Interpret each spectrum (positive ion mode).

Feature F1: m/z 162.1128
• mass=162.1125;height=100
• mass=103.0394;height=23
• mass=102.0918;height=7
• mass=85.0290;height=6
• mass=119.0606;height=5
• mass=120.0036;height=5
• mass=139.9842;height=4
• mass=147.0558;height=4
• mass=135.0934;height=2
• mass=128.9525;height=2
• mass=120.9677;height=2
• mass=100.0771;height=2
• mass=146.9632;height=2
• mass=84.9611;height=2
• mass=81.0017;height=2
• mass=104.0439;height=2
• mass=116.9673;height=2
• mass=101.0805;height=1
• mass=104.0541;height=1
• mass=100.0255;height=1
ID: Ion formula C7H16NO3+; adduct and structure open. (p = 1.00). Eluted at 0.5 min.
Peak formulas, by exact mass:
  162.1125 precursor
  103.0394 C4H7O3+ (C3H9N lost)
  102.0918 C5H12NO+ (C2H4O2 lost)
  100.0771 C5H10NO+ (C2H6O2 lost)
  85.0290 C4H5O2+ (C3H11NO lost)

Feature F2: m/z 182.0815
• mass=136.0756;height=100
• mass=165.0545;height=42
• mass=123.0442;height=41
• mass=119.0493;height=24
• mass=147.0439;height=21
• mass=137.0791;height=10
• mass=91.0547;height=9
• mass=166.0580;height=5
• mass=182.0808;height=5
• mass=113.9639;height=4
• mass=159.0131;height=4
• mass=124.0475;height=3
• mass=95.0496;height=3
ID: Putatively Tyrosine (C9H11NO3, [M+H]+): NC(Cc1ccc(O)cc1)C(=O)O. Class: Organic acids and derivatives / Carboxylic acids and derivatives. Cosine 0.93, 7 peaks. Eluted at 0.4 min.
Peak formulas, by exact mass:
  182.0808 precursor
  165.0545 C9H9O3+ (NH3 lost)
  147.0439 C9H7O2+ (H2O + NH3 lost)
  136.0756 C8H10NO+ (CH2O2 lost)
  123.0442 C7H7O2+ (C2H5NO lost)
  119.0493 C8H7O+ (CH5NO2 lost)
  95.0496 C6H7O+ (C3H5NO2 lost)
  91.0547 C7H7+ (C2H5NO3 lost)

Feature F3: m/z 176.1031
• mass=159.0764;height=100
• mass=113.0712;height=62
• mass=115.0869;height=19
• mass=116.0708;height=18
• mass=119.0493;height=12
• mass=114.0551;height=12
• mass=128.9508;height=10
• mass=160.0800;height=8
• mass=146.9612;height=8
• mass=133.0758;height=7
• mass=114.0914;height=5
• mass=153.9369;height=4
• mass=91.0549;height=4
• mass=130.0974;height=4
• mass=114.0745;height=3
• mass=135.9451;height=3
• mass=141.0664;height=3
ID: Tentative: Citrulline (C6H13N3O3, [M+H]+), NC(=O)NCCCC(N)C(=O)O, or a close isomer. Belongs to Organic acids and derivatives / Carboxylic acids and derivatives. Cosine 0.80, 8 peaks. Eluted at 0.7 min.
Peak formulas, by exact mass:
  159.0764 C6H11N2O3+ (NH3 lost)
  141.0664 C6H9N2O2+ (H2O + NH3 lost)
  116.0708 C5H10NO2+ (CH4N2O lost)
  115.0869 C5H11N2O+ (CH3NO2 lost)
  114.0551 C5H8NO2+ (CH6N2O lost)
  113.0712 C5H9N2O+ (CH5NO2 lost)

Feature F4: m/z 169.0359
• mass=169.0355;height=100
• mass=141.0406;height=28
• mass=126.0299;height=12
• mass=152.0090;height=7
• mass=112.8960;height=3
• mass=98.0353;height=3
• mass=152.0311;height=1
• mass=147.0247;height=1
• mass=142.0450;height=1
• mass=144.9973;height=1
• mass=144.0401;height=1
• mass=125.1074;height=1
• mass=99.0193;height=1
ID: C5H4N4O3, seen as [M+H]+. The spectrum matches Uric acid, O=c1[nH]c(=O)c2[nH]c(=O)[nH]c2[nH]1 (MSI level 2). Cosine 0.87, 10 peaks. Eluted at 0.4 min.
Peak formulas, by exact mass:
  169.0355 precursor
  141.0406 C4H5N4O2+ (CO lost)
  126.0299 C4H4N3O2+ (HNCO lost)
  99.0193 C3H3N2O2+ (C2H2N2O lost)
  98.0353 C3H4N3O+ (C2HNO2 lost)

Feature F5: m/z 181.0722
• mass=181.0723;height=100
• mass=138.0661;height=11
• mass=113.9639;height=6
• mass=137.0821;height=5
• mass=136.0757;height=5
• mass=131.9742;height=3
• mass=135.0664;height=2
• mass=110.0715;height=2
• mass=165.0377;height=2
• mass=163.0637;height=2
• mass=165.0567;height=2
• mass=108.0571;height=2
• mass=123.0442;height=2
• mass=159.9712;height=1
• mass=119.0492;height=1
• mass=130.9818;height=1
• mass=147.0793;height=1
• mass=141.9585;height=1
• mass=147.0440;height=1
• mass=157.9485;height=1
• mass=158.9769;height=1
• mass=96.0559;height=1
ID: C7H9N4O2+; most likely C7H8N4O2 as [M+H]+. No structure assigned. (p = 0.96). Eluted at 0.7 min.
Peak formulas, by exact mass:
  181.0723 precursor
  138.0661 C6H8N3O+ (HNCO lost)
  137.0821 C6H9N4+ (CO2 lost)
  135.0664 C6H7N4+ (CH2O2 lost)
  110.0715 C5H8N3+ (C2HNO2 lost)
  96.0559 C4H6N3+ (C3H3NO2 lost)
Structure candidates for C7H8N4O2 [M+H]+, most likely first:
  Theobromine, Cn1cnc2c1c(=O)[nH]c(=O)n2C: 36%
  something else: 64%

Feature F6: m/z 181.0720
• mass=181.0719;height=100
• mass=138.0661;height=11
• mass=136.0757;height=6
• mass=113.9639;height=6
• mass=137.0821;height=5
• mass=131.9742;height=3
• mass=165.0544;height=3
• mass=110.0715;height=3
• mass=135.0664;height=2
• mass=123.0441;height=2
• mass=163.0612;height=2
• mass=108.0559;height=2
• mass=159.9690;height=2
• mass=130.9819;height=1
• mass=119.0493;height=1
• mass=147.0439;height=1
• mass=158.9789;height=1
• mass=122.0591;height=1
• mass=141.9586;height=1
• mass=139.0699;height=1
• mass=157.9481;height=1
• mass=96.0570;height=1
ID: C7H9N4O2+; most likely C7H8N4O2 as [M+H]+. No structure assigned. (p = 0.98). Eluted at 0.6 min.
Peak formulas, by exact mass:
  181.0719 precursor
  163.0612 C7H7N4O+ (H2O lost)
  138.0661 C6H8N3O+ (HNCO lost)
  137.0821 C6H9N4+ (CO2 lost)
  135.0664 C6H7N4+ (CH2O2 lost)
  110.0715 C5H8N3+ (C2HNO2 lost)
  108.0559 C5H6N3+ (C2H3NO2 lost)
Structure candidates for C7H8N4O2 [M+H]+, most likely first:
  Theobromine, Cn1cnc2c1c(=O)[nH]c(=O)n2C: 36%
  something else: 64%

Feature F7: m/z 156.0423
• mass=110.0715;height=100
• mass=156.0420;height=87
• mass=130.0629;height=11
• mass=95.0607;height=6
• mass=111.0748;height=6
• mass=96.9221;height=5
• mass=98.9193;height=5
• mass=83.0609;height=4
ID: Unassigned. Eluted at 0.3 min.

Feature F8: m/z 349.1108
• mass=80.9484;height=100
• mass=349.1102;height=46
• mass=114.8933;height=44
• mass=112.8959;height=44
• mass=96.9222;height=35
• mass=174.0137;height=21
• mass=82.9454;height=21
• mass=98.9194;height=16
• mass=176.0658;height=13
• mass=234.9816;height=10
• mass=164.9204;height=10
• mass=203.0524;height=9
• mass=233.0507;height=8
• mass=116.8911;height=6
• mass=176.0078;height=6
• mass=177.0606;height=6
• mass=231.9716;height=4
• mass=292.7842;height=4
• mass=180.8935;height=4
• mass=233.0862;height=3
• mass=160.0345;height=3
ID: No annotation. Eluted at 0.4 min.

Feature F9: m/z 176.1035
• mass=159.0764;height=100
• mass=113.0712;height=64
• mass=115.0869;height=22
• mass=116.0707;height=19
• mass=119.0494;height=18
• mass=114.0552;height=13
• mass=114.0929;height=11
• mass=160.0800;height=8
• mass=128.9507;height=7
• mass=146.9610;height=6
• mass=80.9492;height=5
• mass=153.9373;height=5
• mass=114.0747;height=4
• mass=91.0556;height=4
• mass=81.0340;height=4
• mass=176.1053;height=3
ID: [M+H]+ of C6H13N3O3. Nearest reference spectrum Citrulline, C(N)(=O)NCCCC(N)C(=O)O; the fit is partial, so an isomer is as likely. Belongs to Organic acids and derivatives > Carboxylic acids and derivatives. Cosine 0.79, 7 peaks. Eluted at 0.6 min.
Peak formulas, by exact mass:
  176.1053 precursor
  159.0764 C6H11N2O3+ (NH3 lost)
  116.0707 C5H10NO2+ (CH4N2O lost)
  115.0869 C5H11N2O+ (CH3NO2 lost)
  114.0552 C5H8NO2+ (CH6N2O lost)
  113.0712 C5H9N2O+ (CH5NO2 lost)

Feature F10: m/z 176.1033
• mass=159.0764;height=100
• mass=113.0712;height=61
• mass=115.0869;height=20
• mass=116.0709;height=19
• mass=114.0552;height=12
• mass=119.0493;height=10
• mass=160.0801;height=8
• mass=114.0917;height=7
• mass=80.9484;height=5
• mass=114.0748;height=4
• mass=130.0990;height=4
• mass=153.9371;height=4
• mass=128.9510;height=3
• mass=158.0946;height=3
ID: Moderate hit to Citrulline, NC(=O)NCCCC(N)C(=O)O; C6H13N3O3 as [M+H]+. The formula is firmer than the structure. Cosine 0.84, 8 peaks. Eluted at 0.5 min.
Peak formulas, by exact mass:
  159.0764 C6H11N2O3+ (NH3 lost)
  116.0709 C5H10NO2+ (CH4N2O lost)
  115.0869 C5H11N2O+ (CH3NO2 lost)
  114.0552 C5H8NO2+ (CH6N2O lost)
  113.0712 C5H9N2O+ (CH5NO2 lost)

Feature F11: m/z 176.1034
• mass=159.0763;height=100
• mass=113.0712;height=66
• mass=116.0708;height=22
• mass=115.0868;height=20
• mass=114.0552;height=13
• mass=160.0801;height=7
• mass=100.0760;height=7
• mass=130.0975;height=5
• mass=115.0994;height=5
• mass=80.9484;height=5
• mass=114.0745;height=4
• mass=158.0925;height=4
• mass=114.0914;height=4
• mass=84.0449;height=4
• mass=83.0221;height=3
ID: C6H13N3O3, [M+H]+: Citrulline or an isomer (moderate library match). NC(=O)NCCCC(N)C(=O)O. Class: Carboxylic acids and derivatives. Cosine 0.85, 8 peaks. Eluted at 0.4 min.
Peak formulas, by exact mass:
  159.0763 C6H11N2O3+ (NH3 lost)
  116.0708 C5H10NO2+ (CH4N2O lost)
  115.0868 C5H11N2O+ (CH3NO2 lost)
  114.0552 C5H8NO2+ (CH6N2O lost)
  113.0712 C5H9N2O+ (CH5NO2 lost)

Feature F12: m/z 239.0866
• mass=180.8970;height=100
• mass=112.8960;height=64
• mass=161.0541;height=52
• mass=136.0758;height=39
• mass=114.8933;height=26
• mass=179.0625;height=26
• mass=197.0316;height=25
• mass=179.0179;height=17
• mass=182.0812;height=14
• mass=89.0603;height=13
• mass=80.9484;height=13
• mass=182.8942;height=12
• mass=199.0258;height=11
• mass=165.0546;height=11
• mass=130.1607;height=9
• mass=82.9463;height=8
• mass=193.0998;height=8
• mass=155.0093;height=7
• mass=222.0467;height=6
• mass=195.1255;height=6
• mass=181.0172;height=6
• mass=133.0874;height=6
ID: Unknown. Eluted at 0.5 min.

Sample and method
Sample origin: Homo sapiens
MS platform: Q Exactive
Study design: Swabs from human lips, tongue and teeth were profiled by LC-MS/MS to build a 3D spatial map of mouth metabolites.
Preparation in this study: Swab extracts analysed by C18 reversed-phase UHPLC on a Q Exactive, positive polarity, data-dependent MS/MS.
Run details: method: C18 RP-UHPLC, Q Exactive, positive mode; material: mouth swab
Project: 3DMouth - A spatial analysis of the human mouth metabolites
Keywords: Human, Swab, Mouth, Teeth
MassIVE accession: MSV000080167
